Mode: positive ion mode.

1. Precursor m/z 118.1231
55.0551 (0.01)
56.9658 (0.02)
58.0661 (0.01)
59.0615 (0.01)
72.0818 (0.32) [C4H10N+ (loss of C2H6O)]
73.0850 (0.01)
74.0974 (0.06) [C4H12N+ (loss of C2H4O)]
86.0972 (0.08) [C5H12N+ (loss of CH4O)]
98.9759 (0.03)
100.1129 (0.38) [C6H14N+ (loss of H2O)]
101.1161 (0.02)
118.1231 (1.00) [precursor]
What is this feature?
Best structure, with high confidence: N,N-Diethylethanolamine, CCN(CC)CCO (C6H15NO, [M+H]+). Class: Organonitrogen compounds. (p = 0.97). Retention 0.0 min.
Candidates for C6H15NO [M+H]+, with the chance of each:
N,N-Diethylethanolamine, CCN(CC)CCO: 0.97
not listed: 0.03

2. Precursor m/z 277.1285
68.9980 (0.02) [C3HO2+]
105.0188 (0.05) [C3H5O4+]
115.0395 (0.04) [C5H7O3+]
129.0187 (0.10) [C5H5O4+]
133.0501 (0.19) [C5H9O4+]
139.0032 (0.04)
157.0147 (0.03)
157.0499 (1.00) [C7H9O4+]
158.0532 (0.12)
185.0450 (0.02)
What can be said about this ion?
Triethyl citrate, C12H20O7, [M+H]+, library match (level 2). SMILES CCOC(=O)CC(O)(CC(=O)OCC)C(=O)OCC. (Organic acids and derivatives / Carboxylic acids and derivatives). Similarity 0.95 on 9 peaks. Retention 0.2 min.

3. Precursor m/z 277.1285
105.0189 (0.06) [C3H5O4+]
115.0392 (0.04) [C5H7O3+]
129.0188 (0.11) [C5H5O4+]
133.0501 (0.20) [C5H9O4+]
139.0031 (0.04)
157.0146 (0.03)
157.0499 (1.00) [C7H9O4+]
158.0531 (0.12)
185.0450 (0.02)
Best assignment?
[M+H]+, C12H20O7, CCOC(=O)CC(O)(CC(=O)OCC)C(=O)OCC, Triethyl citrate [level 2]. Belongs to Organic acids and derivatives / Carboxylic acids and derivatives. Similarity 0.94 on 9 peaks. Retention 0.6 min.

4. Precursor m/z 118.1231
56.9658 (0.02)
72.0817 (0.27) [C4H10N+ (loss of C2H6O)]
74.0974 (0.06) [C4H12N+ (loss of C2H4O)]
86.0972 (0.08) [C5H12N+ (loss of CH4O)]
98.9760 (0.03)
100.1128 (0.38) [C6H14N+ (loss of H2O)]
101.1155 (0.01)
118.1231 (1.00) [precursor]
Which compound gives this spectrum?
Best structure, with high confidence: N,N-Diethylethanolamine, CCN(CC)CCO (C6H15NO, [M+H]+). Class: Organonitrogen compounds. (p = 0.98). Retention 0.7 min.
Candidates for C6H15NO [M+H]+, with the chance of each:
N,N-Diethylethanolamine, CCN(CC)CCO: 0.98
not listed: 0.02

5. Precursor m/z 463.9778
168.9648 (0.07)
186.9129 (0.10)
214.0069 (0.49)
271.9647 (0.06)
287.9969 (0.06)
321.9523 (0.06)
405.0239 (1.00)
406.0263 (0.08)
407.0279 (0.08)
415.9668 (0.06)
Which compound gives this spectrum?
Unknown. Retention 1.2 min.

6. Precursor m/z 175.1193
60.0567 (0.62)
70.0661 (0.72) [C4H8N+]
71.0694 (0.03)
72.0817 (0.04) [C4H10N+]
86.9938 (0.02)
112.0874 (0.06) [C5H10N3+ (loss of CH5NO2)]
114.1031 (0.03) [C5H12N3+ (loss of CH3NO2)]
115.0867 (0.02) [C5H11N2O+ (loss of CH4N2O)]
116.0711 (0.59) [C5H10NO2+ from *CCCC(N)C(=O)O]
117.0745 (0.03)
129.1030 (0.03)
130.0980 (0.20) [C5H12N3O+ (loss of CH3NO)]
134.0195 (0.09)
157.1087 (0.03) [C6H13N4O+ (loss of H2O)]
158.0927 (0.21) [C6H12N3O2+ (loss of NH3)]
159.9986 (0.02)
175.1195 (1.00) [precursor]
Which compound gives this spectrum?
[M+H]+, C6H14N4O2, N=C(N)NCCCC(N)C(=O)O, Arginine [level 2]. Class: Carboxylic acids and derivatives. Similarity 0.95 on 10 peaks. Retention 1.3 min.

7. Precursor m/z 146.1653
58.0663 (0.05) [C3H8N+ (loss of C4H12N2)]
72.0818 (1.00) [C4H10N+ from *CCCCN]
73.0851 (0.03)
75.0926 (0.07) [C3H11N2+ (loss of C4H9N)]
84.0452 (0.26)
84.0816 (0.06)
100.0222 (0.03)
102.0558 (0.05)
112.1126 (0.26)
121.0169 (0.05)
129.1392 (0.16) [C7H17N2+ (loss of NH3)]
130.0505 (0.17)
146.1655 (0.18) [precursor]
Identity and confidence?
Best structure, with high confidence: spermidine, NCCCCNCCCN (C7H19N3, [M+H]+). Class: Organonitrogen compounds. (p = 0.92). Retention 1.5 min.
Candidates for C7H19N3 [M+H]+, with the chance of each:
spermidine, NCCCCNCCCN: 0.92
not listed: 0.08

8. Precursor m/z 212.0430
90.0558 (1.00) [C3H8NO2+]
111.0082 (0.02)
114.0667 (0.77) [C4H8N3O+ (loss of H3PO4)]
115.0506 (0.05) [C4H7N2O2+ from *C(=N)N(C)CC(=O)O]
122.9960 (0.16)
123.9799 (0.10) [CH3NO4P+ (loss of C3H8N2O)]
132.0770 (0.05) [C4H10N3O2+ from *NC(=N)N(C)CC(=O)O]
139.0032 (0.43)
157.0136 (0.16)
167.0220 (0.04) [C3H8N2O4P+ (loss of CH3NO)]
194.0334 (0.09) [C4H9N3O4P+ (loss of H2O)]
195.0176 (0.21) [C4H8N2O5P+ (loss of NH3)]
212.0439 (0.71) [precursor]
Identity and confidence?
Level 2: Phosphocreatine | C4H10N3O5P | [M+H]+ | CN(CC(=O)O)C(=N)NP(=O)(O)O. Belongs to Carboxylic acids and derivatives. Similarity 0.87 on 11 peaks. Retention 1.7 min.

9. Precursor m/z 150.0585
56.0506 (0.15) [C3H6N+ (loss of C2H6O2S)]
61.0117 (0.33) [C2H5S+ (loss of C3H7NO2)]
74.0246 (0.04) [C2H4NO2+ (loss of C3H8S)]
74.0610 (0.06) [C3H8NO+ (loss of C2H4OS)]
84.0452 (0.03) [C4H6NO+ (loss of CH6OS)]
85.0292 (0.02) [C4H5O2+ (loss of CH7NS)]
87.0271 (0.08) [C4H7S+ (loss of CH5NO2)]
102.0557 (0.27) [C4H8NO2+ (loss of CH4S)]
104.0536 (1.00) [C4H10NS+ (loss of CH2O2)]
105.0572 (0.03)
133.0324 (0.67) [C5H9O2S+ (loss of NH3)]
134.0359 (0.03)
150.0587 (0.13) [precursor]
Which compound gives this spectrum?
Neutral formula C5H11NO2S ([M+H]+); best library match Methionine, SMILES CSCCC(N)C(=O)O. Belongs to Carboxylic acids and derivatives. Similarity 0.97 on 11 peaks. Retention 1.7 min.

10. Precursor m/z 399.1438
56.0505 (0.06) [C3H6N+]
61.0115 (0.03) [C2H5S+]
74.0247 (0.03) [C2H4NO2+]
74.0609 (0.04) [C3H8NO+]
97.0293 (0.58) [C5H5O2+]
98.0325 (0.09)
102.0557 (0.43) [C4H8NO2+]
103.0592 (0.05)
136.0625 (0.78) [C5H6N5+ protonated adenine]
137.0671 (0.09)
145.0323 (0.04) [C6H9O2S+]
250.0940 (1.00) [C10H12N5O3+ from *CC1OC(n2cnc3c(N)ncnc32)C(O)C1O]
251.0970 (0.33)
252.0985 (0.05)
298.0981 (0.06) [C11H16N5O3S+]
299.1009 (0.03)
What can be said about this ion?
Neutral formula C15H22N6O5S ([M+H]+); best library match S-adenosyl-L-methionine, SMILES C[S+](CCC(N)C(=O)[O-])CC1OC(n2cnc3c(N)ncnc32)C(O)C1O. (Nucleosides, nucleotides, and analogues / 5-deoxyribonucleosides). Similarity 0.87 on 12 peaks. Retention 1.8 min.

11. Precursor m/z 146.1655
58.0662 (0.05) [C3H8N+ (loss of C4H12N2)]
69.0707 (0.03)
72.0453 (0.03)
72.0817 (1.00) [C4H10N+ (loss of C3H10N2)]
73.0850 (0.04)
75.0926 (0.08) [C3H11N2+ (loss of C4H9N)]
84.0452 (0.10)
84.0816 (0.04)
86.0972 (0.29) [C5H12N+ (loss of C2H8N2)]
87.1005 (0.02)
102.0557 (0.03)
112.1126 (0.26)
128.1075 (0.16)
129.1113 (0.03)
129.1392 (0.17) [C7H17N2+ (loss of NH3)]
130.0505 (0.06)
130.1143 (0.03)
146.1656 (0.15) [precursor]
What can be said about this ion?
spermidine, NCCCCNCCCN or a close isomer (C7H19N3, [M+H]+). Class: Organonitrogen compounds. (p = 0.90). Retention 1.9 min.
Candidates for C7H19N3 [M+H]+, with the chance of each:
spermidine, NCCCCNCCCN: 0.45
not listed: 0.55

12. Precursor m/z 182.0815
91.0550 (0.03) [C7H7+ (loss of C2H5NO3)]
119.0496 (0.14) [C8H7O+ (loss of CH5NO2)]
123.0445 (0.29) [C7H7O2+ (loss of C2H5NO)]
124.0479 (0.02)
136.0765 (1.00) [C8H10NO+ (loss of CH2O2)]
137.0796 (0.07)
147.0444 (0.18) [C9H7O2+ (loss of H2O + NH3)]
165.0550 (0.57) [C9H9O3+ (loss of NH3)]
166.0583 (0.04)
182.0818 (0.07) [precursor]
What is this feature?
Level 2: Tyrosine | C9H11NO3 | [M+H]+ | C(N)(Cc1ccc(O)cc1)C(=O)O. (Organic acids and derivatives / Carboxylic acids and derivatives). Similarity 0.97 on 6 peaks. Retention 1.9 min.

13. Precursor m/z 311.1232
83.0612 (0.03)
84.0453 (0.30) [C4H6NO+]
119.0495 (0.07) [C8H7O+]
123.0446 (0.14) [C7H7O2+]
130.0504 (0.18) [C5H8NO3+]
136.0763 (0.84) [C8H10NO+ tyrosine immonium]
137.0795 (0.06)
147.0444 (0.11) [C9H7O2+]
165.0550 (1.00) [C9H9O3+ from *C(Cc1ccc(O)cc1)C(=O)O]
166.0582 (0.12)
182.0818 (0.49) [C9H12NO3+]
183.0849 (0.05)
202.0870 (0.13) [C12H12NO2+]
248.0925 (0.10) [C13H14NO4+ (loss of CH5NO2)]
292.1302 (0.03)
294.0974 (0.08) [C14H16NO6+ (loss of NH3)]
Best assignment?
[M+H]+ of Glutamyltyrosine (C14H18N2O6); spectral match. NC(CCC(O)=NC(Cc1ccc(O)cc1)C(=O)O)C(=O)O. Compound class: Organic acids and derivatives > Carboxylic acids and derivatives. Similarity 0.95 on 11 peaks. Retention 2.0 min.

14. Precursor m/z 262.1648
60.0819 (0.17) [C3H10N+]
85.0292 (1.00) [C4H5O2+]
144.1018 (0.03)
145.0502 (0.33) [C6H9O4+]
185.0815 (0.03)
262.1656 (0.80) [precursor]
Best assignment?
CAR 5:0;O, C12H23NO5, [M+H]+; acylcarnitine by its class-specific fragments. Retention 2.5 min.

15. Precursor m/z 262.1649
60.0818 (0.12) [C3H10N+]
83.0499 (0.05) [C5H7O+]
85.0293 (1.00) [C4H5O2+]
86.0326 (0.04)
101.0602 (0.15) [C5H9O2+]
103.0400 (0.24) [C4H7O3+]
104.9930 (0.04)
144.1016 (0.03)
159.0652 (0.14) [C7H11O4+]
174.1940 (0.03)
185.0803 (0.03)
203.0919 (0.20) [C9H15O5+ (loss of C3H9N)]
243.2814 (0.03)
262.1652 (0.59) [precursor]
What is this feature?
Level 3: CAR 5:0;O | C12H23NO5 | [M+H]+. Retention 3.0 min.

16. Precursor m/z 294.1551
70.0257 (0.05)
90.0766 (0.04)
120.0811 (0.40)
130.0510 (0.15)
147.0770 (0.27)
152.8979 (0.05)
157.0499 (1.00) [C7H9O4+]
158.0529 (0.06)
203.0905 (0.06)
275.7435 (0.05)
Best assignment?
The ion is C12H24NO7+. Class: Carboxylic acids and derivatives. (p = 1.00). Retention 3.0 min.

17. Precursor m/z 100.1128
55.0553 (0.38) [C4H7+ (loss of C2H7N)]
56.0504 (0.05) [C3H6N+ (loss of C3H8)]
56.9659 (0.79)
58.0661 (0.10) [C3H8N+ (loss of C3H6)]
59.0613 (0.11)
60.0453 (0.03)
71.9529 (0.03)
72.0453 (0.04)
72.0817 (0.03)
83.0864 (1.00) [C6H11+ (loss of NH3)]
84.0895 (0.02)
85.0292 (0.13)
100.1127 (0.39) [precursor]
Identity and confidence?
The ion is C6H14N+. Class: Organonitrogen compounds. (p = 1.00). Retention 4.8 min.

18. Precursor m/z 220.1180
57.0710 (0.02) [C4H9+]
59.0502 (0.03) [C3H7O+]
69.0709 (0.03) [C5H9+]
72.0454 (0.07) [C3H6NO+]
85.0656 (0.07) [C5H9O+]
87.0812 (0.03) [C5H11O+]
90.0558 (1.00) [C3H8NO2+]
91.0590 (0.05)
95.0500 (0.03) [C6H7O+]
98.0244 (0.08) [C4H4NO2+]
100.0400 (0.02) [C4H6NO2+]
103.0761 (0.08) [C5H11O2+ from *C(O)C(C)(C)CO]
113.0602 (0.02) [C6H9O2+]
116.0347 (0.15) [C4H6NO3+ from *C(=O)NCCC(=O)O]
124.0762 (0.11) [C7H10NO+ (loss of C2H8O4)]
142.0867 (0.07) [C7H12NO2+ (loss of C2H6O3)]
160.0972 (0.03) [C7H14NO3+ from *CNC(=O)C(O)C(C)(C)CO]
166.0864 (0.02) [C9H12NO2+ (loss of 3 H2O)]
174.1130 (0.03) [C8H16NO3+ (loss of CH2O2)]
184.0975 (0.23) [C9H14NO3+ (loss of 2 H2O)]
185.1013 (0.03)
202.1082 (0.29) [C9H16NO4+ (loss of H2O)]
203.1112 (0.04)
220.1185 (0.19) [precursor]
Best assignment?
Neutral formula C9H17NO5 ([M+H]+); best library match pantothenic acid, SMILES CC(C)(CO)C(O)C(=O)NCCC(=O)O. Belongs to Organic oxygen compounds > Organooxygen compounds. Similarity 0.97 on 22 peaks. Retention 5.5 min.

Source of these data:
Sample origin: Homo sapiens
Acquired on: Q Exactive
Study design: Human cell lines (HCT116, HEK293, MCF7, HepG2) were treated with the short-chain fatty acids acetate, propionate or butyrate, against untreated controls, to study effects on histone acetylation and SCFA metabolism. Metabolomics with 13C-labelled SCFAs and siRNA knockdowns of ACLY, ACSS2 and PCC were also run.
Material: cultured cells
Dataset: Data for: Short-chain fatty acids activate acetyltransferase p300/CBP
